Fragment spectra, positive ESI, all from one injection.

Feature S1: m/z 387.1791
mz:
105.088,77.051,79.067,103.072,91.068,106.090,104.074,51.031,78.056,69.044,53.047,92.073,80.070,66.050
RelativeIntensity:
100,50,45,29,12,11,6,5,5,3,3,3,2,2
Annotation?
Not annotated. It comes off at 121 s.

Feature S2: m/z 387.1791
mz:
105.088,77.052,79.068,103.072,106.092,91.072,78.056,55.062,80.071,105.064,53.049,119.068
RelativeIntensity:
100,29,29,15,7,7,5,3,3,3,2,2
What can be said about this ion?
No annotation. It comes off at 121 s.

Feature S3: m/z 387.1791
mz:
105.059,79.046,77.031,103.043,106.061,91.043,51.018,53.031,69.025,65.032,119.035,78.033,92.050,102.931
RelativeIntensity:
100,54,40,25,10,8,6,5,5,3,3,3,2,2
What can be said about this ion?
No annotation. It comes off at 121 s.

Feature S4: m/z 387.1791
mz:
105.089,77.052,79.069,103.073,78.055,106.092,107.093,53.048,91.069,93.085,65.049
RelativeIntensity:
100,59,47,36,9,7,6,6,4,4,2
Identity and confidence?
Unassigned. It comes off at 122 s.

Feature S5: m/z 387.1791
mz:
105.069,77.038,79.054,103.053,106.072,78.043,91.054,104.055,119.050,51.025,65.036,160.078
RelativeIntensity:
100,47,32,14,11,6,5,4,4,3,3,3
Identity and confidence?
Unknown. It comes off at 122 s.

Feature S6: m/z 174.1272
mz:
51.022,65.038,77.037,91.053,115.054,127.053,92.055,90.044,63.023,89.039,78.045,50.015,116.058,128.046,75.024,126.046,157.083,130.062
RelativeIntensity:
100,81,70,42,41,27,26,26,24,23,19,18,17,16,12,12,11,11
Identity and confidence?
Ion formula C12H16N+; adduct and structure open. Confidence 1.00. It comes off at 127 s.
Assigned peaks: 51.022 C4H3+ | 63.023 C5H3+ | 65.038 C5H5+ | 77.037 C6H5+ (loss of C6H11N) | 89.039 C7H5+ (loss of C5H11N) | 91.053 C7H7+ (loss of C5H9N) | 115.054 C9H7+ (loss of C3H9N)

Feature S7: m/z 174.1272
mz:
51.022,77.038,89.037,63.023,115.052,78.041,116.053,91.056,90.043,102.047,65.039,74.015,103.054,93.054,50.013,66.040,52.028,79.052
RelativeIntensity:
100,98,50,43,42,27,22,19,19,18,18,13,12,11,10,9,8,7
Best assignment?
Ion formula C12H16N+; adduct and structure open. Confidence 1.00. It comes off at 127 s.
Assigned peaks: 51.022 C4H3+ | 63.023 C5H3+ | 65.039 C5H5+ | 77.038 C6H5+ (loss of C6H11N) | 89.037 C7H5+ (loss of C5H11N) | 103.054 C8H7+ (loss of C4H9N) | 115.052 C9H7+ (loss of C3H9N)

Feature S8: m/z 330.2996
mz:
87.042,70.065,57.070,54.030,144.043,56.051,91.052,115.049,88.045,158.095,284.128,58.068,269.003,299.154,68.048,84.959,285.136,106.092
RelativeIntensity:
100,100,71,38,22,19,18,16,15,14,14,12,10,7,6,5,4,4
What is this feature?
Ion formula C19H40NO3+; adduct and structure open. Confidence 0.98. It comes off at 131 s.
Assigned peaks: 57.070 C4H9+ | 68.048 C4H6N+ | 70.065 C4H8N+ | 87.042 C4H7O2+

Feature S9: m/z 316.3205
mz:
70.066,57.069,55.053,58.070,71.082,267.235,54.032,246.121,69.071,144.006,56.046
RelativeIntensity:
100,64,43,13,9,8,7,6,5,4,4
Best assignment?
Ion formula C19H42NO2+; adduct and structure open. Confidence 0.96. It comes off at 135 s.
Assigned peaks: 54.032 C3H4N+ | 55.053 C4H7+ | 57.069 C4H9+ | 69.071 C5H9+ | 70.066 C4H8N+
Possible structures for C19H41NO2 [M+H]+ (probability): 26% 2-[2-hydroxyethyl(pentadecyl)amino]ethanol, CCCCCCCCCCCCCCCN(CCO)CCO | 74% none of these

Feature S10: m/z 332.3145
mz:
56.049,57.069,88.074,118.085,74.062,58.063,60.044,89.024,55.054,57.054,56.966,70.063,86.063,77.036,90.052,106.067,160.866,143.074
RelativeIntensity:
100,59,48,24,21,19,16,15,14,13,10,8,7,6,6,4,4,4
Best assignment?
Ion formula C19H42NO3+; adduct and structure open. Confidence 0.96. It comes off at 140 s.
Assigned peaks: 55.054 C4H7+ | 56.049 C3H6N+ | 57.069 C4H9+ | 58.063 C3H8N+ | 60.044 C2H6NO+ | 88.074 C4H10NO+ | 89.024 C3H5O3+ | 118.085 C5H12NO2+
Possible structures for C19H41NO3 [M+H]+ (probability): 13% CCCCCCCCCCCCCCC[N+]([O-])(CCO)CCO (in silico) | 4% 2-[3-dodecoxypropyl(2-hydroxyethyl)amino]ethanol, CCCCCCCCCCCCOCCCN(CCO)CCO | 3% CCCCCCCCCCCCCCOCN(CCO)CCO (in silico) | 80% none of these

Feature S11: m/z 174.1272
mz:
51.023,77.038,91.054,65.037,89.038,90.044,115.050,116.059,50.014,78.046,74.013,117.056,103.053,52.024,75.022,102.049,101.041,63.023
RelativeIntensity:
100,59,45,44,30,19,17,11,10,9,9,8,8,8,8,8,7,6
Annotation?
Ion formula C12H16N+; adduct and structure open. Confidence 1.00. It comes off at 146 s.
Assigned peaks: 51.023 C4H3+ | 63.023 C5H3+ | 65.037 C5H5+ | 77.038 C6H5+ (loss of C6H11N) | 89.038 C7H5+ (loss of C5H11N) | 91.054 C7H7+ (loss of C5H9N) | 103.053 C8H7+ (loss of C4H9N)

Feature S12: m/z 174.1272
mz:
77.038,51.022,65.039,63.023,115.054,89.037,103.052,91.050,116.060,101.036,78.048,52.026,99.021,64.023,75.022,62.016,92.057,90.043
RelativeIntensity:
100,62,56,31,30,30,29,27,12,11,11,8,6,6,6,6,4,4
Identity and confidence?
Ion formula C12H16N+; adduct and structure open. Confidence 1.00. It comes off at 147 s.
Assigned peaks: 51.022 C4H3+ | 63.023 C5H3+ | 65.039 C5H5+ | 77.038 C6H5+ (loss of C6H11N) | 89.037 C7H5+ (loss of C5H11N) | 103.052 C8H7+ (loss of C4H9N) | 115.054 C9H7+ (loss of C3H9N)

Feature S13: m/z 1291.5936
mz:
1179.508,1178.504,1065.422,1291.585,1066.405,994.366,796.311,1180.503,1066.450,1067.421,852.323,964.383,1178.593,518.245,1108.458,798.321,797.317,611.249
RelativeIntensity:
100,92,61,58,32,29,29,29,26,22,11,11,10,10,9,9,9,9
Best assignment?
Unknown. It comes off at 147 s.

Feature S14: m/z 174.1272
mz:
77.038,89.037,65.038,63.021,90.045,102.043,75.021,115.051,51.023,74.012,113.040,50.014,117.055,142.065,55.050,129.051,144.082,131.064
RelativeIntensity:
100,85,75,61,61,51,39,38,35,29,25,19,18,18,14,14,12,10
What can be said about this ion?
Ion formula C12H16N+; adduct and structure open. Confidence 1.00. It comes off at 148 s.
Assigned peaks: 51.023 C4H3+ | 63.021 C5H3+ | 65.038 C5H5+ | 77.038 C6H5+ (loss of C6H11N) | 89.037 C7H5+ (loss of C5H11N)

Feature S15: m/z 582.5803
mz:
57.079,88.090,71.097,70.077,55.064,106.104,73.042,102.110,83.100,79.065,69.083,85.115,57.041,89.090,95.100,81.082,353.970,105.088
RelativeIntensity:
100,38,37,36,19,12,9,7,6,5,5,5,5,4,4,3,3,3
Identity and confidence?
Unassigned. It comes off at 149 s.

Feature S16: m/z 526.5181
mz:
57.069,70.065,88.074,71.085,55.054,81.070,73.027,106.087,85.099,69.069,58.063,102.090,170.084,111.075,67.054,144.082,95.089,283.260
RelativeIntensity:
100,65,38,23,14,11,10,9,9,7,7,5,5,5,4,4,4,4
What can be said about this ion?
Ion formula C33H68NO3+; adduct and structure open. Confidence 0.96. It comes off at 153 s.
Assigned peaks: 55.054 C4H7+ | 57.069 C4H9+ | 67.054 C5H7+ | 69.069 C5H9+ | 71.085 C5H11+ | 73.027 C3H5O2+ | 81.070 C6H9+ | 85.099 C6H13+

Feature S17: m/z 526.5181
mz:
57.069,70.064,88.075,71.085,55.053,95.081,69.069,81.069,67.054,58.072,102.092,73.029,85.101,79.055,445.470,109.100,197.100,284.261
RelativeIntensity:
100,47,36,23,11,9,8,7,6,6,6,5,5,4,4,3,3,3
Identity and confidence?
Ion formula C33H68NO3+; adduct and structure open. Confidence 0.96. It comes off at 156 s.
Assigned peaks: 55.053 C4H7+ | 57.069 C4H9+ | 67.054 C5H7+ | 69.069 C5H9+ | 71.085 C5H11+ | 73.029 C3H5O2+ | 81.069 C6H9+ | 85.101 C6H13+

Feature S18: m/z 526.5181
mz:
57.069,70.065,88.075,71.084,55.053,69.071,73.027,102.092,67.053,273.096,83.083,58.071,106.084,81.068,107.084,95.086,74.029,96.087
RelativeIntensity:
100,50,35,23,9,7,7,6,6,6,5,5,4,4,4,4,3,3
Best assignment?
Ion formula C33H68NO3+; adduct and structure open. Confidence 0.96. It comes off at 162 s.
Assigned peaks: 55.053 C4H7+ | 57.069 C4H9+ | 67.053 C5H7+ | 69.071 C5H9+ | 71.084 C5H11+ | 73.027 C3H5O2+

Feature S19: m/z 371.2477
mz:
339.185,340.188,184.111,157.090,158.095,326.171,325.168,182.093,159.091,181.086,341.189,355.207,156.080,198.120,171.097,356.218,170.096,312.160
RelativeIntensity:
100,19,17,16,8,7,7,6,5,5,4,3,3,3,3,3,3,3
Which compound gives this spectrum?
Unassigned. It comes off at 165 s.

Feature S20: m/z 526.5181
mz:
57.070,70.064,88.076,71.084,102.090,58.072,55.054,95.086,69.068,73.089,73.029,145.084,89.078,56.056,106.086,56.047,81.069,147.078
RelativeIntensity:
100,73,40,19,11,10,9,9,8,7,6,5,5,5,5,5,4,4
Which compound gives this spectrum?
Ion formula C33H68NO3+; adduct and structure open. Confidence 0.96. It comes off at 166 s.
Assigned peaks: 55.054 C4H7+ | 57.070 C4H9+ | 69.068 C5H9+ | 71.084 C5H11+ | 73.029 C3H5O2+ | 81.069 C6H9+ | 95.086 C7H11+ | 145.084 C7H13O3+

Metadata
Source: Antarctic bacteria
Mass spectrometer: Agilent QTOF
Study: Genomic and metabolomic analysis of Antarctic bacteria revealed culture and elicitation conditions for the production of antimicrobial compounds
Tags: Metabolome, Antarctic, Bacteria
